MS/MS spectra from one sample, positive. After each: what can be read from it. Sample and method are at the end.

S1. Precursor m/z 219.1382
top, > 70 %: [219.1383 [C14H19O2+ precursor]]
mid, 10–30 %: [163.0755 [C10H11O2+ loss of C4H8]]
low, ≤ 10 %: [201.1638 / 201.1273 [C14H17O+ loss of H2O] / 191.1432 [C13H19O+ loss of CO] / 177.1275 [C12H17O+ loss of C2H2O] / 177.0914 [C11H13O2+ loss of C3H6] / 173.1327 [C13H17+ loss of CH2O2] / 159.1169 [C12H15+ loss of C2H4O2] / 159.0806 [C11H11O+ loss of C3H8O] / 145.1012 [C11H13+ loss of C3H6O2] / 135.0806 [C9H11O+ loss of C5H8O] / 133.1012 [C10H13+ loss of C4H6O2] / 131.0857 [C10H11+ loss of C4H8O2] / 121.1012 [C9H13+ loss of C5H6O2] / 119.0856 [C9H11+] / 105.0700 [C8H9+] / 81.0700 [C6H9+]]
What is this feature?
The ion is C14H19O2+. Observed at 8.9 min.

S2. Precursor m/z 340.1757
top, > 70 %: [266.1025 [C13H16NO5+ loss of C4H10O]]
mid, 10–30 %: [284.1131 [C13H18NO6+ loss of C4H8] / 248.0919 / 210.0400 [C9H8NO5+] / 192.0294 / 181.0860 [C10H13O3+] / 153.0911 [C9H13O2+] / 125.0235 [C6H5O3+]]
low, ≤ 10 %: [340.1759 [C17H26NO6+ precursor] / 299.1237 / 249.1000 / 220.0974 [C12H14NO3+] / 164.0345 [C8H6NO3+] / 149.0233 [C8H5O3+] / 140.0343 [C6H6NO3+] / 125.0962 [C8H13O+] / 124.0395 / 97.0287 [C5H5O2+]]
What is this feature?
C17H26NO6+; most likely C17H25NO6 as [M+H]+. No structure assigned. Observed at 9.0 min.

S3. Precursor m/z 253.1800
top, > 70 %: [235.1695 [C15H23O2+ loss of H2O] / 217.1590 [C15H21O+ loss of 2 H2O]]
high, 30–70 %: [253.1809 [C15H25O3+ precursor] / 225.0955 / 197.0643 / 179.1431 [C12H19O+ loss of C3H6O2] / 177.1275 [C12H17O+ loss of C3H8O2] / 175.1483 [C13H19+ loss of C2H6O3] / 159.1169 [C12H15+ loss of C3H10O3] / 135.0804 [C9H11O+] / 125.0962 [C8H13O+] / 123.0805 [C8H11O+] / 121.1013 [C9H13+] / 109.1013 [C8H13+] / 107.0856 [C8H11+] / 95.0856 [C7H11+] / 83.0857 [C6H11+] / 81.0701 [C6H9+]]
Identity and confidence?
C15H25O3+; most likely C15H24O3 as [M+H]+. No structure assigned. Observed at 9.0 min.

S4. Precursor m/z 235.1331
top, > 70 %: [113.0598 [C6H9O2+]]
mid, 10–30 %: [235.1330 [C14H19O3+ precursor] / 217.1589 / 135.0805 [C9H11O+] / 95.0493 [C6H7O+] / 85.0649 [C5H9O+]]
low, ≤ 10 %: [199.1484 / 177.1275 [C12H17O+ loss of C2H2O2] / 175.1481 / 175.1121 [C12H15O+ loss of C2H4O2] / 165.0912 [C10H13O2+ loss of C4H6O] / 161.0962 [C11H13O+ loss of C3H6O2] / 159.1170 [C12H15+ loss of C2H4O3] / 149.0600 [C9H9O2+ loss of C5H10O] / 119.0857 [C9H11+] / 107.0856 [C8H11+] / 107.0492 [C7H7O+] / 95.0855 [C7H11+]]
Which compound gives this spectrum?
The ion is C14H19O3+. Observed at 9.0 min.

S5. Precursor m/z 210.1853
top, > 70 %: [210.1854 [C13H24NO+ precursor]]
high, 30–70 %: [128.1071 [C7H14NO+ loss of C6H10]]
mid, 10–30 %: [83.0857 [C6H11+]]
low, ≤ 10 %: [192.1463 / 150.1359 / 128.0707 / 111.0804 [C7H11O+ loss of C6H13N] / 110.0967 / 100.1122 [C6H14N+] / 100.0758 / 96.0891 / 95.0855 / 93.0699 / 86.9641 / 86.9558 / 86.0966 / 85.1012 / 84.9598]
What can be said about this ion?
The ion is C13H24NO+. Observed at 9.0 min.

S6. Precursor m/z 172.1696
top, > 70 %: [172.1697 [C10H22NO+ precursor]]
mid, 10–30 %: [102.0914 [C5H12NO+ loss of C5H10] / 88.0758 [C4H10NO+ loss of C6H12]]
low, ≤ 10 %: [139.0153 / 130.1225 / 130.0100 / 121.0046 / 116.1070 [C6H14NO+ loss of C4H8] / 109.1014 [C8H13+ loss of C2H9NO] / 100.0756 [C5H10NO+ loss of C5H12] / 95.0855 / 86.0600 / 85.1013 [C6H13+ loss of C4H9NO] / 83.0856 / 81.0700]
Best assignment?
C10H22NO+; most likely C10H21NO as [M+H]+. No structure assigned. Observed at 9.0 min.
Ranked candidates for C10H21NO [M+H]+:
  Decanamide, CCCCCCCCCC(N)=O, p=0.20
  not listed, p=0.80

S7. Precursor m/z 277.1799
top, > 70 %: [277.1797 [C17H25O3+ precursor] / 235.1694 [C15H23O2+ loss of C2H2O]]
mid, 10–30 %: [179.1067 [C11H15O2+ loss of C6H10O]]
low, ≤ 10 %: [259.1691 / 219.1380 / 217.1581 / 177.1275 / 171.1380 [C10H19O2+]]
Best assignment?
The ion is C17H25O3+. Observed at 9.0 min.

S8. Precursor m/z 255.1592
top, > 70 %: [199.0966 [C10H15O4+ loss of C4H8] / 181.0861 [C10H13O3+ loss of C4H10O]]
mid, 10–30 %: [255.1593 [C14H23O4+ precursor] / 153.0911 [C9H13O2+] / 143.0341 [C6H7O4+] / 125.0234 [C6H5O3+]]
low, ≤ 10 %: [237.1855 / 237.1489 [C14H21O3+ loss of H2O] / 209.1537 / 195.1378 / 167.1431 [C11H19O+ loss of C3H4O3] / 155.0703 / 125.0962 [C8H13O+] / 109.1013 / 107.0856 / 95.0856 / 83.0857 / 81.0701]
What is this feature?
The ion is C14H23O4+. Observed at 9.0 min.

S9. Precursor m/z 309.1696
top, > 70 %: [309.1700 [C17H25O5+ precursor] / 291.1593 [C17H23O4+ loss of H2O]]
mid, 10–30 %: [249.1123 [C14H17O4+ loss of C3H8O] / 245.1538 [C16H21O2+ loss of CH2O2 + H2O]]
low, ≤ 10 %: [273.1487 / 247.1693 / 235.0963 [C13H15O4+ loss of C4H10O] / 231.1384 [C15H19O2+ loss of C2H6O3] / 225.1122 [C12H17O4+ loss of C5H8O] / 217.1589 / 207.1017 [C12H15O3+] / 203.1068 / 199.1481 / 191.1067 [C12H15O2+] / 189.0911 / 165.0909 / 161.0962 [C11H13O+] / 133.1013]
What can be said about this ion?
C17H25O5+; most likely C17H24O5 as [M+H]+. No structure assigned. Observed at 9.1 min.

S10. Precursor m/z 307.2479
top, > 70 %: [173.1538 [C10H21O2+] / 115.1118 [C7H15O+]]
high, 30–70 %: [117.0911 [C6H13O2+]]
mid, 10–30 %: [289.2166 / 289.1797 / 271.2058 / 271.1708 / 251.0911 / 247.1328 / 191.0710 / 121.1015 [C9H13+] / 114.0630 / 113.0598 [C6H9O2+] / 107.0857 [C8H11+] / 105.0699 [C8H9+] / 97.1013 [C7H13+] / 95.0856 [C7H11+] / 81.0702 [C6H9+]]
Which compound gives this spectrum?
C16H35O5+; most likely C16H34O5 as [M+H]+. No structure assigned. Observed at 9.2 min.
Ranked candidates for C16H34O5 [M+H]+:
  CCCCOCC(C)OCC(C)OCC(C)OCC(C)O, p=0.09
  2-[2-[2-(2-butoxypropoxy)propoxy]propoxy]propan-1-ol, CCCCOC(C)COC(C)COC(C)COC(C)CO, p=0.04
  not listed, p=0.87

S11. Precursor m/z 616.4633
top, > 70 %: [117.0911 [C6H13O2+]]
high, 30–70 %: [175.1331 [C9H19O3+]]
mid, 10–30 %: [233.1747 [C12H25O4+] / 115.0756 [C6H11O2+]]
low, ≤ 10 %: [599.4326 / 387.0702 / 291.2175 / 280.2626 / 251.1863 / 200.2357 / 163.0749 / 159.1381 / 157.1233 / 101.0964 [C6H13O+] / 99.0806 [C6H11O+] / 97.0648 / 89.0596 / 87.0443]
Identity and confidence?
PPG (10), CC(O)COC(C)COC(C)COC(C)COC(C)COC(C)COC(C)COC(C)COC(C)COC(C)CO or a close isomer (C30H62O11, [M+NH4]+). Likely class: Organooxygen compounds. Observed at 9.2 min.
Ranked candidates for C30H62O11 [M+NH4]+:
  PPG (10), CC(O)COC(C)COC(C)COC(C)COC(C)COC(C)COC(C)COC(C)COC(C)COC(C)CO, p=0.48
  CC(O)COC(C)COC(C)COC(C)COC(C)COCC(C)OCC(C)OCC(C)OCC(C)OCC(C)O, p=0.10
  not listed, p=0.42

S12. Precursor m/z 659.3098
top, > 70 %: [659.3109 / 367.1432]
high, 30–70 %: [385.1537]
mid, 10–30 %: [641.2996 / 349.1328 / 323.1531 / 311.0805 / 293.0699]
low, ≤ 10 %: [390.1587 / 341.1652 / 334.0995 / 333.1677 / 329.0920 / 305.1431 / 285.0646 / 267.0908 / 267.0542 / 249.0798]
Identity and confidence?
Unknown. Observed at 9.3 min.

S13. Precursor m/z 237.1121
top, > 70 %: [209.1174 [C12H17O3+ loss of CO]]
mid, 10–30 %: [191.1067 [C12H15O2+ loss of CH2O2] / 181.1223 [C11H17O2+ loss of C2O2] / 153.0547 [C8H9O3+ loss of C5H8O] / 111.0441 [C6H7O2+]]
low, ≤ 10 %: [237.1118 [C13H17O4+ precursor] / 219.1744 / 201.1637 / 181.0496 [C9H9O4+ loss of C4H8] / 163.1118 [C11H15O+ loss of C2H2O3] / 161.1326 / 137.0961 [C9H13O+] / 125.0597 [C7H9O2+] / 121.1012 [C9H13+] / 109.1013 [C8H13+] / 107.0855 [C8H11+] / 95.0856 [C7H11+] / 83.0493 [C5H7O+]]
What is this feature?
The ion is C13H17O4+. Observed at 9.3 min.

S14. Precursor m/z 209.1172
top, > 70 %: [209.1175 [C12H17O3+ precursor]]
high, 30–70 %: [181.1224 [C11H17O2+ loss of CO] / 153.0548 [C8H9O3+ loss of C4H8] / 111.0442 [C6H7O2+ loss of C6H10O]]
mid, 10–30 %: [191.1068 [C12H15O2+ loss of H2O] / 163.1119 [C11H15O+ loss of CH2O2] / 149.0963 [C10H13O+ loss of C2H4O2] / 125.0598 [C7H9O2+ loss of C5H8O] / 121.1013 [C9H13+ loss of C3H4O3] / 107.0856 [C8H11+] / 83.0493 [C5H7O+]]
low, ≤ 10 %: [149.1326 / 135.1168 [C10H15+ loss of C2H2O3] / 109.0286 [C6H5O2+] / 97.0649 [C6H9O+] / 95.0856 [C7H11+] / 93.0700 [C7H9+] / 84.9599]
What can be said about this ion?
The ion is C12H17O3+. May be an in-source fragment of S13. Observed at 9.3 min.

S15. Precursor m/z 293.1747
top, > 70 %: [237.1124 [C13H17O4+ loss of C4H8] / 209.1174 [C12H17O3+ loss of C5H8O]]
mid, 10–30 %: [293.1734 [C17H25O4+ precursor] / 219.1017 [C13H15O3+ loss of C4H10O] / 191.1068 [C12H15O2+] / 181.0497 [C9H9O4+] / 153.0548 [C8H9O3+]]
low, ≤ 10 %: [275.2007 / 275.1645 [C17H23O3+ loss of H2O] / 257.1895 / 195.1016 [C11H15O3+ loss of C6H10O] / 166.1228 / 163.1118 [C11H15O+] / 149.0964 [C10H13O+] / 121.1012 [C9H13+] / 111.0441 [C6H7O2+] / 107.0857 [C8H11+] / 95.0856 [C7H11+]]
Identity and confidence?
C17H25O4+; most likely C17H24O4 as [M+H]+. No structure assigned. Observed at 9.3 min.

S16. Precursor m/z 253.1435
top, > 70 %: [179.1431 [C12H19O+ loss of C2H2O3]]
high, 30–70 %: [253.1434 [C14H21O4+ precursor] / 169.0860 [C9H13O3+ loss of C5H8O]]
mid, 10–30 %: [225.1487 [C13H21O3+ loss of CO] / 197.0809 [C10H13O4+ loss of C4H8] / 98.9842]
low, ≤ 10 %: [235.1694 / 197.0630 / 189.1638 / 167.1067 [C10H15O2+ loss of C4H6O2] / 155.0703 [C8H11O3+ loss of C6H10O] / 137.1325 [C10H17+] / 123.0804 [C8H11O+] / 121.1013 [C9H13+] / 109.1013 [C8H13+] / 109.0648 [C7H9O+] / 95.0855 [C7H11+] / 81.0701 [C6H9+]]
What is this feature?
C14H21O4+; most likely C14H20O4 as [M+H]+. No structure assigned. Observed at 9.3 min.

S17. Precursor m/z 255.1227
top, > 70 %: [237.1851 / 209.1174 [C12H17O3+ loss of CH2O2]]
high, 30–70 %: [237.1123 [C13H17O4+ loss of H2O] / 191.1795 / 109.1013 [C8H13+] / 95.0856 [C7H11+]]
mid, 10–30 %: [219.1746 / 214.2531 / 201.1640 / 179.1431 / 161.1326 / 153.0548 [C8H9O3+] / 135.1168 [C10H15+] / 121.1013 [C9H13+] / 111.0806 [C7H11O+] / 107.0856 [C8H11+] / 98.9843 / 81.0701 [C6H9+]]
Best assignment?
C13H19O5+; most likely C13H18O5 as [M+H]+. No structure assigned. Observed at 9.4 min.

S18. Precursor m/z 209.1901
top, > 70 %: [209.1902 [C14H25O+ precursor]]
high, 30–70 %: [153.1276 [C10H17O+ loss of C4H8] / 135.1169 [C10H15+ loss of C4H10O] / 125.0962 [C8H13O+ loss of C6H12] / 95.0856 [C7H11+]]
mid, 10–30 %: [167.1432 [C11H19O+ loss of C3H6] / 121.1013 [C9H13+ loss of C5H12O] / 111.0805 [C7H11O+ loss of C7H14] / 109.1013 [C8H13+] / 107.0856 [C8H11+] / 85.1014 [C6H13+] / 83.0857 [C6H11+]]
low, ≤ 10 %: [191.1796 [C14H23+ loss of H2O] / 149.1327 [C11H17+ loss of C3H8O] / 97.0649 [C6H9O+] / 93.0700 [C7H9+] / 85.0650 [C5H9O+] / 81.0701 [C6H9+]]
Best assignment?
The ion is C14H25O+. Observed at 9.4 min.
Ranked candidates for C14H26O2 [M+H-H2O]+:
  2,4,7,9-Tetramethyl-5-decyne-4,7-diol, CC(C)CC(C)(O)C#CC(C)(O)CC(C)C, p=0.30
  not listed, p=0.70

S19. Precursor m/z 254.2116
top, > 70 %: [155.1068 [C9H15O2+ loss of C6H13N] / 100.1122 [C6H14N+]]
high, 30–70 %: [95.0856 [C7H11+]]
mid, 10–30 %: [254.2117 [C15H28NO2+ precursor] / 180.1466 / 137.0963 [C9H13O+] / 119.0857 [C9H11+] / 109.1013 [C8H13+]]
low, ≤ 10 %: [198.1856 / 170.0895 / 169.0859 / 113.0599 / 101.0599 / 93.0700 [C7H9+] / 91.0543 / 85.0286 [C4H5O2+] / 83.0857 [C6H11+] / 81.0701]
Identity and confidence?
The ion is C15H28NO2+. Observed at 9.4 min.

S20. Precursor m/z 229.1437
top, > 70 %: [113.0598 [C6H9O2+]]
mid, 10–30 %: [176.1517 / 110.1047 / 109.1013 [C8H13+] / 96.0889 / 95.0856 [C7H11+] / 81.0701 [C6H9+]]
low, ≤ 10 %: [194.1623 / 152.1516 / 148.1203 / 134.1046 / 133.1014 / 120.0890 / 98.1046 / 97.1013 [C7H13+] / 84.0891 / 83.0857 [C6H11+] / 82.0734]
What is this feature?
C12H21O4+; most likely C12H20O4 as [M+H]+. No structure assigned. Observed at 9.4 min.

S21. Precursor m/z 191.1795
top, > 70 %: [135.1169 [C10H15+ loss of C4H8]]
mid, 10–30 %: [191.1796 [C14H23+ precursor] / 149.1327 [C11H17+ loss of C3H6] / 121.1013 [C9H13+ loss of C5H10] / 119.0857 [C9H11+ loss of C5H12] / 107.0857 [C8H11+ loss of C6H12] / 83.0858 [C6H11+]]
low, ≤ 10 %: [173.0963 / 146.9967 / 133.1014 / 123.1169 / 109.1013 [C8H13+ loss of C6H10] / 105.0700 [C8H9+ loss of C6H14] / 97.1013 / 95.0856 [C7H11+ loss of C7H12] / 93.0700 [C7H9+ loss of C7H14] / 91.0543 [C7H7+] / 79.0545]
Best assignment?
The ion is C14H23+. Observed at 9.4 min.

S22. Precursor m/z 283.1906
top, > 70 %: [149.0964 [C10H13O+]]
high, 30–70 %: [121.0650 [C8H9O+]]
mid, 10–30 %: [209.1174 [C12H17O3+ loss of C4H10O] / 153.0912 [C9H13O2+]]
low, ≤ 10 %: [247.1690 / 182.1257 / 147.0807 / 121.1015 [C9H13+] / 119.0857 / 109.1014 [C8H13+] / 109.0649 [C7H9O+] / 107.0856 / 107.0492 [C7H7O+] / 95.0856 [C7H11+] / 93.0700 [C7H9+] / 91.0544 [C7H7+] / 87.0806 / 81.0701]
Which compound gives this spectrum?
C16H27O4+; most likely C16H26O4 as [M+H]+. No structure assigned. Observed at 9.4 min.

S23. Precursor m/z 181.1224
top, > 70 %: [181.1225 [C11H17O2+ precursor]]
mid, 10–30 %: [153.1276 [C10H17O+ loss of CO] / 135.1169 [C10H15+ loss of CH2O2] / 111.0806 [C7H11O+ loss of C4H6O] / 95.0856 [C7H11+ loss of C4H6O2]]
low, ≤ 10 %: [163.1118 [C11H15O+ loss of H2O] / 139.1120 [C9H15O+ loss of C2H2O] / 125.0962 [C8H13O+ loss of C3H4O] / 125.0599 [C7H9O2+ loss of C4H8] / 123.0805 [C8H11O+ loss of C3H6O] / 121.1013 [C9H13+ loss of C2H4O2] / 119.0857 [C9H11+ loss of C2H6O2] / 109.1013 [C8H13+ loss of C3H4O2] / 107.0856 [C8H11+ loss of C3H6O2] / 97.0649 [C6H9O+ loss of C5H8O] / 93.0700 [C7H9+ loss of C4H8O2] / 81.0701 [C6H9+] / 79.0544 [C6H7+]]
Best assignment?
The ion is C11H17O2+. Observed at 9.4 min.

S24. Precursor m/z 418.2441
top, > 70 %: [201.1124 [C10H17O4+]]
high, 30–70 %: [147.0654 [C6H11O4+] / 129.0548 [C6H9O3+] / 111.0442 [C6H7O2+]]
mid, 10–30 %: [401.2177 [C20H33O8+ loss of NH3] / 329.1601 / 183.1019 [C10H15O3+] / 101.0599 [C5H9O2+]]
low, ≤ 10 %: [383.2076 / 347.1703 / 311.1494 / 273.1703 / 255.1595 [C14H23O4+] / 83.0493 [C5H7O+]]
Best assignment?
Level 3: C20H32O8 | [M+NH4]+ | (AA-BD)2 cylic or isomer | O=C1CCCCC(=O)OCCCCOC(=O)CCCCC(=O)OCCCCO1. Observed at 9.5 min.

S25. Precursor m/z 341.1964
top, > 70 %: [209.1539 [C13H21O2+] / 195.1018 [C11H15O3+]]
high, 30–70 %: [227.1281 [C12H19O4+]]
mid, 10–30 %: [225.1124 [C12H17O4+]]
low, ≤ 10 %: [341.2004 [C18H29O6+ precursor] / 291.1594 / 235.0968 / 171.0653 / 167.1069 [C10H15O2+] / 165.0911 / 153.0912 [C9H13O2+] / 149.0963 / 139.0391 [C7H7O3+] / 111.0442 / 109.1013 / 107.0856 [C8H11+] / 101.0234 / 99.0442]
What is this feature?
The ion is C18H29O6+. Observed at 9.6 min.

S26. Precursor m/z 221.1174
top, > 70 %: [85.0286 [C4H5O2+]]
high, 30–70 %: [221.1178 [C13H17O3+ precursor] / 175.1120 [C12H15O+ loss of CH2O2]]
mid, 10–30 %: [203.1799 / 193.1226 [C12H17O2+ loss of CO] / 175.1481 / 165.0550 [C9H9O3+ loss of C4H8] / 161.1328 / 161.0964 [C11H13O+ loss of C2H4O2] / 147.1171 [C11H15+ loss of C2H2O3] / 137.0600 [C8H9O2+ loss of C5H8O] / 133.1014 [C10H13+ loss of C3H4O3] / 121.1013 [C9H13+] / 119.0857 [C9H11+] / 107.0856 [C8H11+] / 105.0700 [C8H9+] / 95.0857 [C7H11+] / 81.0701 [C6H9+]]
Identity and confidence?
The ion is C13H17O3+. Observed at 9.6 min.

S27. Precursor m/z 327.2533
top, > 70 %: [277.2167 [C18H29O2+ loss of CH6O2] / 113.0962 [C7H13O+] / 85.1014 [C6H13+]]
high, 30–70 %: [309.2439 / 295.2273 [C18H31O3+ loss of CH4O] / 183.1384 [C11H19O2+] / 139.1120 [C9H15O+] / 121.1013 [C9H13+] / 95.0856 [C7H11+] / 93.0700 [C7H9+] / 81.0702 [C6H9+]]
mid, 10–30 %: [217.1438 [C11H21O4+] / 165.1277 [C11H17O+] / 155.1069 [C9H15O2+] / 149.0963 [C10H13O+] / 109.1013 [C8H13+] / 107.0857 [C8H11+] / 98.9844]
Identity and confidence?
C19H35O4+; most likely C19H34O4 as [M+H]+. No structure assigned. Likely class: Fatty Acyls. Observed at 9.6 min.

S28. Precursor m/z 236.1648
top, > 70 %: [154.0865 [C8H12NO2+ loss of C6H10]]
high, 30–70 %: [236.1648 [C14H22NO2+ precursor]]
mid, 10–30 %: [163.0756 [C10H11O2+ loss of C4H11N] / 114.0915 [C6H12NO+] / 105.0337 [C7H5O+] / 83.0858 [C6H11+]]
low, ≤ 10 %: [168.1021 / 137.0602 / 136.0757 / 126.0915 / 122.0601 / 115.0756 / 111.0806 / 109.0650 [C7H9O+] / 108.0809 / 96.0809 / 86.0966 [C5H12N+] / 81.0701]
Annotation?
The ion is C14H22NO2+. Observed at 9.7 min.

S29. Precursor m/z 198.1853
top, > 70 %: [198.1853 [C12H24NO+ precursor]]
mid, 10–30 %: [163.1483 [C12H19+ loss of H2O + NH3] / 86.0602 [C4H8NO+]]
low, ≤ 10 %: [181.1588 [C12H21O+ loss of NH3] / 128.1070 [C7H14NO+ loss of C5H10] / 125.0962 [C8H13O+ loss of C4H11N] / 121.1013 [C9H13+ loss of C3H11NO] / 114.0914 [C6H12NO+ loss of C6H12] / 111.0805 [C7H11O+ loss of C5H13N] / 109.1013 [C8H13+ loss of C4H11NO] / 107.0856 [C8H11+ loss of C4H13NO] / 100.0757 [C5H10NO+ loss of C7H14] / 97.1013 [C7H13+] / 97.0649 [C6H9O+] / 95.0856 [C7H11+] / 93.0700 [C7H9+] / 83.0857 [C6H11+] / 81.0701 [C6H9+]]
Identity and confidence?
The ion is C12H24NO+. Observed at 9.7 min.

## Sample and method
Source given for the study: environmental samples
Mass spectrometer: Q Exactive
Preparation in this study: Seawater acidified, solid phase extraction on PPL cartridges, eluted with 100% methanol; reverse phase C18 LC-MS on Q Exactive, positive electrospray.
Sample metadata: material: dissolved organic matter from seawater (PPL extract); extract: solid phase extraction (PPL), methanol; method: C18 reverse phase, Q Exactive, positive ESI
Title: Lab ETNP 2017 and 2018
Tags: DOM, marine metabolomes
